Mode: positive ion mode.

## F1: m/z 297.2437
STRONG: 67.0551 [C5H7+],69.0708 [C5H9+],81.0707 [C6H9+],95.0863 [C7H11+],97.1019 [C7H13+],109.1019 [C8H13+],183.1387
MEDIUM: 55.0551 [C4H7+],57.0708 [C4H9+],64.0483,71.0864 [C5H11+],79.0551 [C6H7+],83.0864 [C6H11+],93.0707 [C7H9+],107.0862 [C8H11+],121.1018,125.0966 [C8H13O+],135.1174
-> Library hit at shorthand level: FA 18:1;O2 | C18H34O4 | [M+H-H2O]+. The places of the oxygens and of any double bond are not determined. Class: fatty acid. Observed at 6.3 min.

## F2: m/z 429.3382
STRONG: 81.0707 [C6H9+],95.0863 [C7H11+],107.0861 [C8H11+],109.1018 [C8H13+],121.1018,133.1017,135.1174,147.1173,159.1172,175.1488 [C13H19+],187.1490 [C14H19+],189.1645
MEDIUM: 64.0617,119.0861 [C9H11+],123.1174,145.1017,149.1329,161.1330
-> [M+H]+ of C28H44O3. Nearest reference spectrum Ergosterol peroxide, CC(C)C(C)C=CC(C)C1CCC2C1(C)CCC1C23C=CC2(CC(O)CCC12C)OO3; the fit is partial, so an isomer is as likely. Class: Steroids and steroid derivatives. Observed at 6.3 min.

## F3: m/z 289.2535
STRONG: 81.0706 [C6H9+],95.0862 [C7H11+],107.0861 [C8H11+],109.1018 [C8H13+],121.1017,149.1329,163.1486 [C12H19+]
MEDIUM: 69.0707 [C5H9+],71.0499,93.0705 [C7H9+],123.1173,127.1122,135.1172,147.1172,161.1328,187.1485 [C14H19+],203.1800,271.2428 [C20H31+]
-> Lipid FA 20:3 (C20H34O2, [M+H-H2O]+), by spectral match. Compound class: fatty acid. Observed at 6.3 min.

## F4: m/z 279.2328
STRONG: 67.0551 [C5H7+],81.0706 [C6H9+],95.0862 [C7H11+]
MEDIUM: 55.0551 [C4H7+],69.0707 [C5H9+],79.0550 [C6H7+],83.0863 [C6H11+],93.0705 [C7H9+],107.0861 [C8H11+],109.1017 [C8H13+],121.1016,123.1173,135.1172,137.1327 [C10H17+],149.1331
WEAK: 55.0188,153.1279,261.2212 [C18H29O+]
-> Lipid FA 18:2;O (C18H32O3, [M+H-H2O]+), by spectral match. The places of the oxygens and of any double bond are not determined. (fatty acid). Observed at 6.3 min.

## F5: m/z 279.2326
STRONG: 67.0550 [C5H7+],81.0706 [C6H9+],95.0861 [C7H11+]
MEDIUM: 69.0707 [C5H9+],83.0862 [C6H11+],93.0705 [C7H9+],107.0861 [C8H11+],109.1017 [C8H13+],121.1016,123.1173,135.1173
WEAK: 55.0550 [C4H7+],64.0634,79.0549 [C6H7+],131.0857 [C10H11+],137.1329 [C10H17+],149.1328,173.1329
-> Lipid FA 18:3 (C18H30O2, [M+H]+), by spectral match. The chain is known only by its carbons and double bonds. (fatty acid). Observed at 6.4 min.

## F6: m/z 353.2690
STRONG: 67.0549 [C5H7+],81.0704 [C6H9+],95.0860 [C7H11+],109.1015 [C8H13+]
MEDIUM: 69.0705 [C5H9+],79.0548 [C6H7+],93.0704 [C7H9+],107.0859 [C8H11+],119.0857 [C9H11+],121.1015,123.1170,131.0857 [C10H11+],133.1013,135.1170,145.1014,149.1325,173.1326 [C13H17+],261.2213 [C18H29O+]
-> MG 18:3, C21H36O4, [M+H]+ (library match). Double-bond position and branching are not determined. Compound class: monoacylglycerol. Observed at 6.4 min.

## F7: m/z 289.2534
STRONG: 95.0862 [C7H11+],107.0862 [C8H11+],109.1018 [C8H13+],123.1174,149.1329,163.1486 [C12H19+]
MEDIUM: 67.0551 [C5H7+],69.0707 [C5H9+],81.0706 [C6H9+],93.0706 [C7H9+],105.0704 [C8H9+],119.0859 [C9H11+],121.1017,135.1173,161.1331,175.1486 [C13H19+],271.2425 [C20H31+],289.2520 [precursor]
-> C20H34O2, [M+H-H2O]+, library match (level 2). SMILES CC(=CCCC(C)C1CCC(C)C12CC=C(C)C(O)C2)CO A positional isomer or stereoisomer could give the same spectrum. Observed at 6.4 min.

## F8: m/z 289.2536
STRONG: 149.1330,163.1488 [C12H19+]
MEDIUM: 69.0708 [C5H9+],81.0707 [C6H9+],93.0706 [C7H9+],95.0863 [C7H11+],105.0705 [C8H9+],107.0863 [C8H11+],109.1019 [C8H13+],119.0863 [C9H11+],121.1019,123.1175,135.1174,161.1332,175.1489 [C13H19+],189.1643 [C14H21+],271.2428 [C20H31+],289.2534 [precursor]
-> C20H34O2, [M+H-H2O]+, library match (level 2). SMILES CC(=CCCC(C)C1CCC(C)C12CC=C(C)C(O)C2)CO Could also be FA 20:3. Observed at 6.5 min.

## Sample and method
Sample origin: Euphorbiaceae
Mass spectrometer: Q-Exactive Plus
Preparation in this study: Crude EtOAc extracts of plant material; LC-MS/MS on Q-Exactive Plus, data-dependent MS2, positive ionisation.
Run details: method: Q-Exactive Plus, ddMS2, positive mode; extract: ethyl acetate; setting: New Caledonia; material: plant crude extract
Project: New Caledonian Euphorbiaceae part2
